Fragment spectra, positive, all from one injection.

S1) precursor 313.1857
83.049 (100.0) [C5H7O+];
85.065 (3.4);
87.044 (9.5) [C4H7O2+];
89.060 (20.1) [C4H9O2+];
101.060 (8.8) [C5H9O2+];
109.065 (3.9);
115.075 (9.6) [C6H11O2+];
127.075 (62.5) [C7H11O2+];
133.086 (7.8) [C6H13O3+];
145.086 (6.6) [C7H13O3+];
171.102 (4.6) [C9H15O3+];
295.128 (4.1);
295.174 (5.0);
313.184 (16.3) [C13H29O8+ precursor]
Call: Likely formula C13H28O8 ([M+H]+, ion C13H29O8+). Estimated probability 0.98. It comes off at 2.7 min.
Chance of each structure for C13H28O8 [M+H]+: pentaerythritol ethoxylate (3/4 EO/OH), OCCOCC(COCCO)(COCCO)COCCO: 16%; OCCOCCOCC(CO)(COCCO)COCCO: 5%; not listed: 79%

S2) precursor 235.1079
110.060 (2.9);
130.065 (16.5) [C9H8N+];
132.045 (8.9) [C8H6NO+];
133.102 (2.5);
157.076 (9.7) [C10H9N2+ (loss of C2H6O3)];
158.060 (40.4) [C10H8NO+ (loss of C2H7NO2)];
175.087 (100.0) [C10H11N2O+ (loss of C2H4O2)];
186.055 (3.2);
189.091 (2.6);
190.087 (2.3);
217.099 (15.7);
217.135 (5.5);
218.082 (8.1) [C12H12NO3+ (loss of NH3)];
235.109 (44.8) [C12H15N2O3+ precursor]
Call: Likely formula C12H14N2O3 ([M+H]+, ion C12H15N2O3+). Estimated probability 0.91. It comes off at 2.9 min.
Chance of each structure for C12H14N2O3 [M+H]+: COC(=O)C(N)CC1C(=O)Nc2ccccc21 (in silico): 15%; COC(=O)CC1c2ccccc2NC(=O)C1N: 5%; COC(=O)C1CC2c3ccccc3NOC2N1: 5%; COC(=O)C1CC2(O)c3ccccc3NC2N1: 5%; not listed: 70%

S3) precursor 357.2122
81.070 (3.9);
83.049 (100.0) [C5H7O+];
85.065 (3.4);
87.044 (14.3) [C4H7O2+];
89.060 (23.4) [C4H9O2+];
101.060 (7.1) [C5H9O2+];
109.065 (6.7) [C7H9O+];
115.076 (5.5) [C6H11O2+];
127.075 (59.1) [C7H11O2+];
133.086 (15.1) [C6H13O3+];
145.086 (3.6);
171.102 (7.7) [C9H15O3+];
339.199 (3.4);
357.217 (10.6)
Call: Likely formula C15H32O9 ([M+H]+, ion C15H33O9+). Estimated probability 0.97. It comes off at 3.2 min.

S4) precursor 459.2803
87.044 (7.9) [C4H7O2+];
89.060 (100.0) [C4H9O2+];
107.070 (2.8);
131.070 (2.3);
133.086 (53.5) [C6H13O3+];
177.112 (10.5) [C8H17O4+]
Call: Ion formula C20H43O11+; adduct and structure open. Likely class: Organooxygen compounds. Estimated probability 0.99. It comes off at 4.1 min.

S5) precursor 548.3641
87.044 (12.0) [C4H7O2+];
89.060 (100.0) [C4H9O2+];
107.070 (3.7);
131.071 (4.3) [C6H11O3+];
133.086 (78.7) [C6H13O3+];
177.113 (26.0) [C8H17O4+];
221.137 (4.6) [C10H21O5+];
239.148 (3.3);
247.096 (4.5);
381.343 (4.3);
428.830 (3.8);
487.965 (3.7);
503.306 (12.9) [C22H47O12+ (loss of C2H7N)];
548.365 (7.6) [C24H54NO12+ precursor]
Call: Likely formula C24H50O12 ([M+NH4]+, ion C24H54NO12+). Likely class: Organooxygen compounds. Estimated probability 0.94. It comes off at 4.4 min.
Chance of each structure for C24H50O12 [M+NH4]+: CCOCCOCCOCCOCCOCCOCCOCCOCCOCCOCCOCCO (in silico): 13%; not listed: 87%

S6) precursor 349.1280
80.055 (17.0);
87.044 (8.2) [C4H7O2+];
89.060 (100.0) [C4H9O2+];
90.063 (5.1);
102.068 (16.1);
124.081 (7.2);
133.086 (54.0) [C6H13O3+];
155.099 (4.2);
177.112 (13.9);
285.149 (4.6);
303.124 (3.9);
331.118 (4.2) [C18H19O6+ (loss of H2O)];
331.157 (5.7);
349.129 (16.1) [C18H21O7+ precursor]
Call: Tentative composition C18H21O7+. May be an in-source fragment. Estimated probability 0.87. It comes off at 4.9 min.

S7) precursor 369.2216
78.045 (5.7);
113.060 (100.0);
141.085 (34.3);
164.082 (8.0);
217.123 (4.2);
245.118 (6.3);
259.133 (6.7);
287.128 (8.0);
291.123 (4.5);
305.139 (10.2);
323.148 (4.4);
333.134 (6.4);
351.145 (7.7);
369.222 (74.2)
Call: Not annotated. It comes off at 5.3 min.

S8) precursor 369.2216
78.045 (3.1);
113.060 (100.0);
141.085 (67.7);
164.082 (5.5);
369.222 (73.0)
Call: Not annotated. It comes off at 5.4 min.

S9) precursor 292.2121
113.060 (100.0) [C6H9O2+];
117.091 (12.5) [C6H13O2+];
131.071 (7.0) [C6H11O3+];
171.116 (4.1);
187.112 (4.7);
232.102 (6.0);
246.115 (5.8);
246.152 (5.9);
247.154 (6.3) [C12H23O5+ (loss of C2H7N)];
260.092 (10.8);
260.129 (5.0);
274.109 (10.2);
274.146 (12.8);
274.180 (4.2)
Call: Likely formula C14H26O5 ([M+NH4]+, ion C14H30NO5+). Estimated probability 0.91. It comes off at 6.1 min.

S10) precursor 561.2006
179.002 (7.6);
197.012 (64.1);
215.023 (29.1);
237.044 (4.8);
277.076 (7.4);
295.086 (50.7);
313.096 (15.2);
323.081 (100.0);
341.092 (14.3);
399.113 (3.7);
515.198 (5.7) [C23H25F2N8O4+ (loss of CH2O2)];
561.202 (2.6) [C24H27F2N8O6+ precursor]
Call: Ion C24H27F2N8O6+; neutral C24H26F2N8O6, RDBE 15; structure open. It comes off at 7.6 min.

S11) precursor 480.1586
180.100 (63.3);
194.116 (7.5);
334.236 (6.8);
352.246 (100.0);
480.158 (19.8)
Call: Not annotated. It comes off at 8.1 min.

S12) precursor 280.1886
95.086 (1.2) [C7H11+];
121.101 (1.1) [C9H13+];
133.101 (0.9) [C10H13+];
157.123 (13.9) [C9H17O2+];
180.102 (1.3);
209.153 (1.5) [C13H21O2+ (loss of CH6NNaO)];
219.057 (2.5);
220.061 (4.4);
245.132 (0.9);
245.155 (1.4);
262.152 (1.1);
262.182 (1.3);
263.164 (1.6);
280.189 (100.0) [C14H27NNaO3+ precursor]
Call: Likely formula C14H27NO3 ([M+Na]+, ion C14H27NNaO3+). Likely class: Fatty Acyls. Another ion of the same compound would help confirm this. Estimated probability 0.93. It comes off at 8.2 min.

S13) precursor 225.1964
81.070 (9.9) [C6H9+];
93.070 (7.3) [C7H9+];
95.086 (8.4) [C7H11+];
96.081 (5.9) [C6H10N+];
107.086 (9.5) [C8H11+];
110.097 (7.8) [C7H12N+];
121.101 (8.5) [C9H13+];
124.112 (12.9) [C8H14N+];
127.039 (7.3);
138.128 (9.2) [C9H16N+ (loss of C4H9NO)];
163.148 (9.1) [C12H19+ (loss of CH6N2O)];
180.175 (100.0) [C12H22N+ (loss of CH3NO)];
208.170 (7.8) [C13H22NO+ (loss of NH3)];
225.197 (5.9) [C13H25N2O+ precursor]
Call: Ion formula C13H25N2O+; adduct and structure open. Estimated probability 0.98. It comes off at 8.3 min.

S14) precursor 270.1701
83.086 (21.7) [C6H11+];
85.065 (58.9) [C5H9O+];
99.081 (67.4) [C6H11O+];
100.112 (37.7) [C6H14N+];
112.112 (17.8) [C7H14N+];
131.070 (53.3) [C6H11O3+];
156.102 (43.3) [C8H14NO2+];
196.170 (25.0) [C12H22NO+ (loss of C2H2O3)];
224.165 (100.0) [C13H22NO2+ (loss of CH2O2)];
225.149 (51.5) [C13H21O3+ (loss of CH3NO)];
235.170 (17.0);
238.180 (27.7);
252.160 (63.1) [C14H22NO3+ (loss of H2O)];
252.233 (15.5)
Call: Likely formula C14H23NO4 ([M+H]+, ion C14H24NO4+). Estimated probability 0.84. It comes off at 8.6 min.

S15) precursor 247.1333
121.029 (19.9) [C7H5O2+];
124.087 (8.4);
149.060 (100.0) [C9H9O2+ (loss of C6H10O)];
159.117 (6.8) [C12H15+ (loss of C3H4O3)];
173.096 (5.8) [C12H13O+ (loss of C3H6O2)];
187.112 (7.8) [C13H15O+ (loss of C2H4O2)];
187.148 (5.7);
201.128 (6.6) [C14H17O+ (loss of CH2O2)];
206.131 (19.7) [C13H18O2+•];
211.112 (6.3) [C15H15O+ (loss of 2 H2O)];
219.138 (29.7) [C14H19O2+ (loss of CO)];
229.123 (6.7) [C15H17O2+ (loss of H2O)];
229.159 (5.5);
247.133 (29.9) [C15H19O3+ precursor]
Call: Ion formula C15H19O3+; adduct and structure open. Estimated probability 1.00. It comes off at 8.7 min.

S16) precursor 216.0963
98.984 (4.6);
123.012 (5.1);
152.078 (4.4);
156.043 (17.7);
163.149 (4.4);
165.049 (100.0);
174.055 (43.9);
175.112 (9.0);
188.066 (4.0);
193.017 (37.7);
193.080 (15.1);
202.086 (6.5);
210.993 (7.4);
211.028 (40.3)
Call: No annotation. It comes off at 9.3 min.

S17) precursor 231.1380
79.054 (9.5) [C6H7+];
81.070 (56.8) [C6H9+];
95.049 (2.1);
107.049 (7.3) [C7H7O+];
109.065 (100.0) [C7H9O+];
135.081 (9.8) [C9H11O+ (loss of C6H8O)];
145.101 (2.8);
149.080 (2.4);
171.117 (2.6);
185.133 (2.1);
203.107 (3.1);
213.128 (3.3);
213.241 (12.6);
231.138 (50.5) [C15H19O2+ precursor]
Call: Ion formula C15H19O2+; adduct and structure open. Estimated probability 1.00. It comes off at 9.5 min.

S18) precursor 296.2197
81.070 (9.8) [C6H9+];
83.085 (4.3) [C6H11+];
93.070 (4.3) [C7H9+];
95.085 (12.3) [C7H11+];
107.085 (6.4) [C8H11+];
109.101 (5.7) [C8H13+];
121.101 (6.0) [C9H13+];
133.101 (4.7) [C10H13+];
243.211 (4.5);
251.219 (6.1);
261.185 (6.4);
261.220 (4.3);
278.216 (11.1);
296.220 (100.0) [C15H31NNaO3+ precursor]
Call: Ion formula C15H31NNaO3+; adduct and structure open. Another ion of the same compound would help confirm this. Estimated probability 0.95. It comes off at 9.5 min.

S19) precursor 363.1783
249.110 (100.0) [C12H18NaO4+];
363.178 (12.7) [C18H28NaO6+ precursor]
Call: Ion formula C18H28NaO6+; adduct and structure open. Estimated probability 0.94. It comes off at 9.6 min.

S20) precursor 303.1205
81.070 (5.1) [C6H9+];
95.086 (5.2) [C7H11+];
107.085 (3.5) [C8H11+];
109.101 (4.6) [C8H13+];
113.060 (9.6) [C6H9O2+];
115.075 (11.8) [C6H11O2+];
119.086 (3.7) [C9H11+];
121.101 (4.8) [C9H13+];
135.117 (3.4) [C10H15+];
147.117 (3.6) [C11H15+];
257.190 (5.0);
285.185 (10.0);
285.221 (3.5);
303.121 (100.0) [C15H20NaO5+ precursor]
Call: Likely formula C15H20O5 ([M+Na]+, ion C15H20NaO5+). Estimated probability 0.94. It comes off at 9.6 min.

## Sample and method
Source given for the study: environmental samples
MS platform: Q Exactive
Study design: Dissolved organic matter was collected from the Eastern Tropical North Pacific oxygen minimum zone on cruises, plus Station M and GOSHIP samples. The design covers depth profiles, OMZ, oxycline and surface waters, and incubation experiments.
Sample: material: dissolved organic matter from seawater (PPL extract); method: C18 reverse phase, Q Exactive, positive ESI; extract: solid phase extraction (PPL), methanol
Title: Lab ETNP 2017 and 2018
